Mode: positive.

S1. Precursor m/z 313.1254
109.0263; 1 C4H6NaO2+
127.0368; 4 C4H8NaO3+ (loss of C9H14O4)
151.0393; 1 C8H7O3+ (loss of C5H15NaO4)
195.0630; 4 C8H12NaO4+ (loss of C5H10O3)
209.0789; 21 C9H14NaO4+ (loss of C4H8O3)
210.0818; 1
213.0737; 24 C8H14NaO5+ (loss of C5H8O2)
214.0771; 1
227.0895; 21 C9H16NaO5+ (loss of C4H6O2)
313.1257; 100 C13H22NaO7+ precursor
-> C13H22NaO7+; most likely C13H22O7 as [M+Na]+. No structure assigned. Estimated probability 0.99. tR 150 s.
Candidates for C13H22O7 [M+Na]+, with the chance of each: COC(=O)CC(C)OC(=O)CC(C)OC(=O)CC(C)O 0.13; not listed 0.87

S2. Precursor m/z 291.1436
55.0548; 18 C4H7+
69.0339; 74 C4H5O+
83.0494; 51 C5H7O+
87.0442; 65 C4H7O2+
101.0599; 100 C5H9O2+ (loss of C8H14O5)
105.0548; 20 C4H9O3+ (loss of C9H14O4)
119.0704; 5 C5H11O3+ (loss of C8H12O4)
155.0710; 5 C8H11O3+ (loss of C5H12O4)
169.0861; 5 C9H13O3+ (loss of C4H10O4)
187.0969; 5 C9H15O4+ (loss of C4H8O3)
-> C13H23O7+; most likely C13H22O7 as [M+H]+. No structure assigned. Estimated probability 0.98. tR 152 s.

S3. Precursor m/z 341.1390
137.0600; 100 C8H9O2+
161.0600; 16 C10H9O2+ (loss of C10H12O3)
175.0757; 32 C11H11O2+ (loss of C9H10O3)
187.0757; 13 C12H11O2+ (loss of C8H10O3)
199.0755; 8 C13H11O2+ (loss of C7H10O3)
219.0811; 9 C16H11O+ (loss of C4H10O4)
251.1069; 23 C17H15O2+ (loss of C3H6O3)
279.1016; 17 C18H15O3+ (loss of C2H6O2)
291.1014; 7 C19H15O3+ (loss of CH6O2)
311.1276; 15 C19H19O4+ (loss of CH2O)
-> Ion formula C20H21O5+; adduct and structure open. Estimated probability 1.00. tR 152 s.

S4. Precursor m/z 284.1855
81.0700; 19 C6H9+
89.0598; 21
95.0856; 17 C7H11+ (loss of C8H15NO4)
107.0495; 17 C7H7O+ (loss of C8H19NO3)
107.0857; 14 C8H11+ (loss of C7H15NO4)
131.0492; 21 C9H7O+ (loss of C6H19NO3)
152.1072; 100 C9H14NO+ (loss of C6H12O3)
225.0907; 22
239.1279; 22 C13H19O4+ (loss of C2H7N)
253.0860; 65
-> Ion formula C15H26NO4+; adduct and structure open. Estimated probability 0.91. tR 158 s.

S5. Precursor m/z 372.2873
69.0703; 2
86.0966; 100 C5H12N+
146.1178; 17 C7H16NO2+
151.0391; 4
178.0623; 3
196.0734; 2
199.1807; 45 C11H23N2O+ (loss of C8H15NO3)
200.1844; 3
227.1761; 18 C12H23N2O2+ (loss of C7H15NO2)
259.2016; 4 C13H27N2O3+ (loss of C6H11NO)
-> C19H38N3O4+; most likely C19H37N3O4 as [M+H]+. No structure assigned. Estimated probability 0.98. tR 161 s.

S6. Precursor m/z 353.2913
152.1436; 14 C10H18N+
153.1274; 7 C10H17O+
170.1541; 12 C10H20NO+ (loss of C9H17N3O)
212.1757; 5 C11H22N3O+ (loss of C8H15NO)
248.2009; 5 C16H26NO+ (loss of C3H11N3O)
265.2274; 8 C16H29N2O+ (loss of C3H8N2O)
266.2112; 26 C16H28NO2+ (loss of C3H9N3)
308.2324; 4 C17H30N3O2+ (loss of C2H7N)
336.2605; 4
353.2916; 100 C19H37N4O2+ precursor
-> Ion formula C19H37N4O2+; adduct and structure open. Class: Carboxylic acids and derivatives. Estimated probability 0.90. tR 179 s.

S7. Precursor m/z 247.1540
55.0548; 28 C4H7+ (loss of C8H16O5)
60.0813; 24
69.0702; 39 C5H9+ (loss of C7H14O5)
71.0859; 11 C5H11+ (loss of C7H12O5)
73.0651; 18 C4H9O+ (loss of C8H14O4)
101.0598; 19 C5H9O2+ (loss of C7H14O3)
115.0755; 100 C6H11O2+ (loss of C6H12O3)
124.0870; 19
129.0912; 21 C7H13O2+ (loss of C5H10O3)
133.0861; 15 C6H13O3+ (loss of C6H10O2)
-> C12H23O5+; most likely C12H22O5 as [M+H]+. No structure assigned. Estimated probability 0.95. tR 183 s.

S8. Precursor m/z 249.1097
67.0547; 21 C5H7+ (loss of C7H11NaO4)
79.0544; 22 C6H7+ (loss of C6H11NaO4)
81.0700; 23 C6H9+ (loss of C6H9NaO4)
93.0700; 30 C7H9+ (loss of C5H9NaO4)
95.0857; 25 C7H11+ (loss of C5H7NaO4)
107.0495; 16 C7H7O+ (loss of C5H11NaO3)
107.0855; 23 C8H11+ (loss of C4H7NaO4)
121.1013; 35 C9H13+ (loss of C3H5NaO4)
231.1387; 19
249.1096; 100 C12H18NaO4+ precursor
-> C12H18NaO4+; most likely C12H18O4 as [M+Na]+. No structure assigned. Estimated probability 0.91. tR 187 s.

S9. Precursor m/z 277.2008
69.0703; 58 C5H9+
81.0701; 60 C6H9+ (loss of C8H20O5)
83.0857; 37 C6H11+ (loss of C8H18O5)
93.0700; 58 C7H9+ (loss of C7H20O5)
95.0855; 53 C7H11+ (loss of C7H18O5)
107.0854; 46 C8H11+ (loss of C6H18O5)
121.1011; 38 C9H13+ (loss of C5H16O5)
135.1168; 100 C10H15+ (loss of C4H14O5)
153.1276; 81
227.1648; 95 C13H23O3+ (loss of CH6O2)
-> C14H29O5+; most likely C14H28O5 as [M+H]+. No structure assigned. Estimated probability 0.97. tR 191 s.

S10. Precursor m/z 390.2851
69.0703; 55 C5H9+
81.0701; 73 C6H9+
93.0699; 50 C7H9+
95.0857; 55 C7H11+
99.0805; 64 C6H11O+
109.0650; 50 C7H9O+
121.1013; 48 C9H13+
149.0236; 100 C8H5O3+
193.1224; 49 C12H17O2+ (loss of C8H23NO4)
337.2374; 70 C20H33O4+ (loss of 2 H2O + NH3)
-> Ion formula C20H40NO6+; adduct and structure open. This ion alone may not settle the call. Estimated probability 0.94. tR 195 s.

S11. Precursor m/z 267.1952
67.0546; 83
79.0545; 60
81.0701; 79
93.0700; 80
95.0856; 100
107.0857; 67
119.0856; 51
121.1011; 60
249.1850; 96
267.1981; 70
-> Unassigned. tR 199 s.

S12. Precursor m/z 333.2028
69.0703; 19 C5H9+
81.0700; 23 C6H9+
95.0855; 24 C7H11+
101.0600; 14 C5H9O2+
107.0859; 14 C8H11+
109.1013; 25 C8H13+
121.1011; 20 C9H13+
173.1177; 15 C9H17O3+ (loss of C9H13NaO)
285.1368; 17
333.2039; 100 C18H30NaO4+ precursor
-> Ion formula C18H30NaO4+; adduct and structure open. This ion alone may not settle the call. Estimated probability 0.91. tR 202 s.

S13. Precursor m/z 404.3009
67.0546; 33 C5H7+
95.0856; 51 C7H11+
99.0805; 34 C6H11O+
109.1013; 45 C8H13+
173.1174; 33 C9H17O3+
215.1281; 33 C11H19O4+ (loss of C10H23NO2)
227.1278; 36
229.1433; 37 C12H21O4+ (loss of C9H21NO2)
277.2163; 38 C18H29O2+ (loss of C3H13NO4)
351.2534; 100 C21H35O4+ (loss of 2 H2O + NH3)
-> C21H42NO6+; most likely C21H38O6 as [M+NH4]+. No structure assigned. Estimated probability 0.91. tR 208 s.

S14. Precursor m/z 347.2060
55.0548; 22 C4H7+
69.0702; 65 C5H9+
73.0651; 15 C4H9O+
83.0493; 60 C5H7O+
95.0857; 9 C7H11+
97.0649; 28 C6H9O+
101.0598; 48 C5H9O2+
115.0755; 100 C6H11O2+
129.0911; 81 C7H13O2+
133.0861; 9 C6H13O3+
-> C17H31O7+; most likely C17H30O7 as [M+H]+. No structure assigned. Estimated probability 0.95. tR 221 s.

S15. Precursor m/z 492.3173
69.0338; 86 C4H5O+
69.0702; 40 C5H9+
74.0967; 14
83.0493; 100 C5H7O+
87.0442; 15 C4H7O2+
97.0649; 47 C6H9O+
101.0599; 56 C5H9O2+
115.0755; 73 C6H11O2+
169.0865; 15 C9H13O3+
215.1277; 21 C11H19O4+
-> C24H46NO9+; most likely C24H42O9 as [M+NH4]+. No structure assigned. Estimated probability 0.90. tR 228 s.

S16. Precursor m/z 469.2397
95.0855; 11 C7H11+
107.0855; 11 C8H11+
237.1102; 25 C11H18NaO4+
255.1204; 39 C11H20NaO5+
269.1347; 12 C12H22NaO5+
337.1641; 12 C16H26NaO6+ (loss of C6H12O3)
351.1781; 18 C17H28NaO6+ (loss of C5H10O3)
355.1737; 20
369.1900; 17
469.2400; 100 C22H38NaO9+ precursor
-> C22H38NaO9+; most likely C22H38O9 as [M+Na]+. No structure assigned. Estimated probability 0.95. tR 229 s.

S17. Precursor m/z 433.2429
55.0548; 9 C4H7+
69.0338; 7 C4H5O+
83.0493; 50 C5H7O+
101.0598; 23 C5H9O2+
107.0856; 10 C8H11+
115.0755; 27 C6H11O2+
119.0857; 100 C9H11+
120.0890; 15
135.0805; 31 C9H11O+
243.0896; 6
-> Ion formula C21H37O9+; adduct and structure open. Estimated probability 0.95. tR 241 s.

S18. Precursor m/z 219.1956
55.0548; 36 C4H7+ (loss of C8H20O3)
56.9653; 11
57.0704; 60 C4H9+ (loss of C8H18O3)
83.0856; 18 C6H11+ (loss of C6H16O3)
89.0598; 100
101.0961; 25 C6H13O+ (loss of C6H14O2)
107.0704; 17 C4H11O3+ (loss of C8H16)
158.0772; 8
183.1038; 8
192.1094; 8
-> C12H27O3+; most likely C12H26O3 as [M+H]+. No structure assigned. Class: Organooxygen compounds. Estimated probability 0.96. tR 244 s.
Candidates for C12H26O3 [M+H]+, with the chance of each: 1-[2-(2-butoxyethoxy)ethoxy]butane, CCCCOCCOCCOCCCC 0.48; not listed 0.52

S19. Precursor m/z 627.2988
209.0787; 43 C9H14NaO4+
223.0943; 78 C10H16NaO4+
227.0893; 22 C9H16NaO5+
241.1047; 29 C10H18NaO5+
309.1304; 67 C14H22NaO6+
323.1465; 68 C15H24NaO6+
327.1414; 41 C14H24NaO7+
409.1837; 31
427.1939; 27 C19H32NaO9+
627.2995; 100 C29H48NaO13+ precursor
-> C29H48NaO13+; most likely C29H48O13 as [M+Na]+. No structure assigned. Estimated probability 0.93. tR 245 s.

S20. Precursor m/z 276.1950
69.0703; 7 C5H9+
81.0701; 4 C6H9+ (loss of C11H17NO2)
105.0699; 4 C8H9+ (loss of C9H17NO2)
119.0859; 4 C9H11+ (loss of C8H15NO2)
124.0395; 26 C6H6NO2+ (loss of C11H20)
133.1014; 5 C10H13+ (loss of C7H13NO2)
138.0551; 11 C7H8NO2+ (loss of C10H18)
166.0865; 8 C9H12NO2+ (loss of C8H14)
192.1022; 6 C11H14NO2+ (loss of C6H12)
276.1960; 100 C17H26NO2+ precursor
-> C17H26NO2+; most likely C17H25NO2 as [M+H]+. No structure assigned. Estimated probability 0.94. tR 256 s.
Candidates for C17H25NO2 [M+H]+, with the chance of each: CCC1Oc2cc[nH]c(=O)c2C2C(C)CC(C)CC12C 0.10; CC1CC(C)C2c3c(ccn(O)c3=O)CC(C)C2(C)C1 0.08; CCC1C2c3c(cc[nH]c3=O)OC1(C)CC(C)CC2C 0.06; not listed 0.76

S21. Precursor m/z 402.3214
59.0609; 48
67.0546; 44 C5H7+
81.0701; 100 C6H9+
83.0858; 51 C6H11+
93.0699; 44 C7H9+
95.0859; 72 C7H11+
109.1013; 64 C8H13+
121.1015; 62 C9H13+
147.0441; 44 C9H7O2+
384.3111; 42 C22H42NO4+ (loss of H2O)
-> Tentative composition C22H44NO5+. Estimated probability 0.78. tR 258 s.

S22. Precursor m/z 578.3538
55.0548; 8 C4H7+
69.0703; 10 C5H9+
83.0494; 100 C5H7O+
97.0649; 16 C6H9O+
101.0599; 41 C5H9O2+
115.0755; 36 C6H11O2+
183.1019; 30 C10H15O3+
197.1172; 6 C11H17O3+
201.1127; 9 C10H17O4+
215.1281; 10 C11H19O4+
-> C28H52NO11+; most likely C28H48O11 as [M+NH4]+. No structure assigned. Class: Carboxylic acids and derivatives. Estimated probability 0.94. tR 263 s.

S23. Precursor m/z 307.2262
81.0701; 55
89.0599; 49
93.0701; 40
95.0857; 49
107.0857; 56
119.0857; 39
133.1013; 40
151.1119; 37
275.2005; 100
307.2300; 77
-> Not annotated. tR 264 s.

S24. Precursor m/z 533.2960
55.0547; 10 C4H7+
83.0494; 100 C5H7O+
95.0856; 5 C7H11+
101.0599; 31 C5H9O2+
107.0859; 2
109.1015; 2
115.0755; 27 C6H11O2+
126.0549; 2
183.1017; 15 C10H15O3+
201.1124; 4 C10H17O4+
-> Ion formula C26H45O11+; adduct and structure open. Estimated probability 0.95. tR 264 s.

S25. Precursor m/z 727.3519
209.0789; 58 C9H14NaO4+
223.0946; 100 C10H16NaO4+
241.1050; 46 C10H18NaO5+
309.1308; 99 C14H22NaO6+
323.1468; 83 C15H24NaO6+
341.1578; 35
409.1838; 51
423.2003; 25
427.1949; 23
727.3525; 57 C34H56NaO15+ precursor
-> C34H56NaO15+; most likely C34H56O15 as [M+Na]+. No structure assigned. Class: Carboxylic acids and derivatives. Estimated probability 0.96. tR 264 s.

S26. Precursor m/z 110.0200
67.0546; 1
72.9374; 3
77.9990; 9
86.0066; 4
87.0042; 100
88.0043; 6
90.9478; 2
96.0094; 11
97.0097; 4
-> Unknown. tR 265 s.

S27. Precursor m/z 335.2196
62.0606; 7
81.0701; 10 C6H9+
95.0859; 13 C7H11+
107.0859; 7 C8H11+
135.0805; 18 C9H11O+
151.1123; 8 C10H15O+ (loss of C8H17NaO3)
163.0759; 12 C10H11O2+ (loss of C8H21NaO2)
233.1544; 11 C15H21O2+ (loss of C3H11NaO2)
257.1180; 8
335.2201; 100 C18H32NaO4+ precursor
-> C18H32NaO4+; most likely C18H32O4 as [M+Na]+. No structure assigned. Estimated probability 0.95. tR 267 s.

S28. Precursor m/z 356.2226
69.0703; 13 C5H9+
81.0702; 15 C6H9+
95.0856; 17 C7H11+
107.0857; 10 C8H11+
109.1013; 12 C8H13+
121.1013; 10 C9H13+
200.0709; 87 C12H10NO2+ (loss of C10H20O)
242.1177; 12 C15H16NO2+ (loss of C7H14O)
265.2530; 10
356.2230; 100 C22H30NO3+ precursor
-> Ion formula C22H30NO3+; adduct and structure open. Class: Pyridines and derivatives. Estimated probability 1.00. tR 278 s.

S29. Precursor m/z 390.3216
67.0547; 30 C5H7+
71.0495; 51 C4H7O+
81.0702; 36 C6H9+
109.1014; 54 C8H13+
149.0237; 32
155.1069; 41 C9H15O2+
173.1176; 100 C9H17O3+
187.1332; 80 C10H19O3+
241.1790; 35
277.2163; 29 C18H29O2+ (loss of C3H15NO3)
-> C21H44NO5+; most likely C21H40O5 as [M+NH4]+. No structure assigned. Class: Fatty Acyls. Estimated probability 0.93. tR 280 s.

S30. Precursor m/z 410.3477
57.0704; 25 C4H9+
70.0655; 52
71.0859; 20 C5H11+
81.0700; 16 C6H9+
85.1014; 19 C6H13+
89.0598; 100
95.0857; 16 C7H11+
133.0861; 68
239.1494; 41 C10H23O6+ (loss of C11H25N)
393.3219; 18 C21H45O6+ (loss of NH3)
-> Ion formula C21H48NO6+; adduct and structure open. Class: Organooxygen compounds. Estimated probability 1.00. tR 281 s.

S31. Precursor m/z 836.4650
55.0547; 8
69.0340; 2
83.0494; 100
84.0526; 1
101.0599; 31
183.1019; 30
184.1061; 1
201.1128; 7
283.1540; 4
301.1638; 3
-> Unassigned. tR 288 s.

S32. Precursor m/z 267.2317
57.0704; 41 C4H9+
67.0546; 49 C5H7+
81.0701; 100 C6H9+ (loss of C11H22O2)
85.1013; 83 C6H13+ (loss of C11H18O2)
95.0856; 78 C7H11+ (loss of C10H20O2)
109.1012; 51 C8H13+ (loss of C9H18O2)
113.0962; 98 C7H13O+ (loss of C10H18O)
121.1012; 46 C9H13+ (loss of C8H18O2)
123.1170; 44 C9H15+ (loss of C8H16O2)
141.1275; 83 C9H17O+ (loss of C8H14O)
-> Ion formula C17H31O2+; adduct and structure open. Estimated probability 1.00. tR 291 s.

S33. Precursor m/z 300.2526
81.0701; 21 C6H9+
95.0857; 23 C7H11+
97.1013; 17 C7H13+
109.1013; 22 C8H13+ (loss of C9H21NO3)
121.1013; 21 C9H13+ (loss of C8H21NO3)
125.0963; 63 C8H13O+ (loss of C9H21NO2)
135.1169; 16 C10H15+ (loss of C7H19NO3)
205.1954; 18 C15H25+ (loss of C2H9NO3)
233.1901; 21 C16H25O+ (loss of CH9NO2)
251.2007; 100 C16H27O2+ (loss of CH7NO)
-> Ion formula C17H34NO3+; adduct and structure open. Estimated probability 1.00. tR 295 s.

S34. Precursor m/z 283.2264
69.0703; 53 C5H9+
81.0701; 58 C6H9+
95.0856; 54 C7H11+ (loss of C10H20O3)
107.0857; 55 C8H11+ (loss of C9H20O3)
109.1013; 56 C8H13+ (loss of C9H18O3)
121.1013; 97 C9H13+ (loss of C8H18O3)
125.0963; 62 C8H13O+ (loss of C9H18O2)
135.1170; 73 C10H15+ (loss of C7H16O3)
205.1954; 100
251.2007; 65
-> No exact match. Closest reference: FA 18:2;O ([M+H]+ 297.2424), shifted by -14.0157 (-CH2). So [M+H]+ of C17H30O3. The scaffold is a hypothesis. tR 297 s.

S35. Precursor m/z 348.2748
57.0705; 41 C4H9+
65.0061; 45
69.0705; 48 C5H9+
81.0701; 100 C6H9+
83.0859; 37 C6H11+
95.0857; 89 C7H11+
109.1013; 61 C8H13+
121.1014; 39 C9H13+
135.1171; 44 C10H15+
139.0428; 52
-> Ion formula C18H38NO5+; adduct and structure open. Estimated probability 0.91. tR 300 s.

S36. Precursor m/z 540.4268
81.0701; 19 C6H9+
84.0812; 5 C5H10N+
101.0713; 5
102.0915; 32 C5H12NO+
123.1169; 47 C9H15+
283.2628; 48 C18H35O2+
284.2667; 5
340.3217; 100 C21H42NO2+
341.3245; 11
540.4277; 36 C31H58NO6+ precursor
-> C31H58NO6+; most likely C31H57NO6 as [M+H]+. No structure assigned. Class: Fatty Acyls. Estimated probability 0.95. tR 301 s.
Candidates for C31H57NO6 [M+H]+, with the chance of each: CCCCCCCCCCCCCCCC(=O)OCCN1C(C)(C)CC(OC(=O)CCC(=O)O)CC1(C)C (in silico) 0.23; not listed 0.77

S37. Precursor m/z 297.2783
57.0704; 29 C4H9+
69.0702; 38 C5H9+
71.0859; 21 C5H11+
81.0701; 37 C6H9+
83.0858; 26 C6H11+
95.0856; 52 C7H11+
97.1013; 18 C7H13+
109.1013; 36 C8H13+ (loss of C11H24O2)
121.1013; 19 C9H13+ (loss of C10H24O2)
297.2786; 100 C19H37O2+ precursor
-> C19H37O2+; most likely C19H36O2 as [M+H]+. No structure assigned. Estimated probability 0.81. tR 302 s.

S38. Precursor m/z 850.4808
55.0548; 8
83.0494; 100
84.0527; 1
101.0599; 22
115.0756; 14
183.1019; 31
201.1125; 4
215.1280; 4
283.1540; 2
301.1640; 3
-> Not annotated. tR 312 s.

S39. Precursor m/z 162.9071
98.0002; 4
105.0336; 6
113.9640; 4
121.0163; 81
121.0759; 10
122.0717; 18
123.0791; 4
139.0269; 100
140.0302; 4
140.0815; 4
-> Not annotated. tR 342 s.

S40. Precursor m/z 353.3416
57.0707; 25 C4H9+
69.0703; 100 C5H9+
80.9485; 25
83.0859; 61 C6H11+
95.0857; 56 C7H11+
97.1014; 70 C7H13+
109.1013; 93 C8H13+
111.1168; 48 C8H15+
123.1169; 71 C9H15+
151.1483; 41 C11H19+
-> C23H45O2+; most likely C23H44O2 as [M+H]+. No structure assigned. Estimated probability 0.87. tR 343 s.

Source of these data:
Source given for the study: environmental samples
Instrument: Q Exactive
Preparation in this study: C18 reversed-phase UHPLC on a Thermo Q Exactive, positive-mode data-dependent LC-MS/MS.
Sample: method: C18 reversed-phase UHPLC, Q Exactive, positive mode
Data set: EMP 500 Metabolomics
Keywords: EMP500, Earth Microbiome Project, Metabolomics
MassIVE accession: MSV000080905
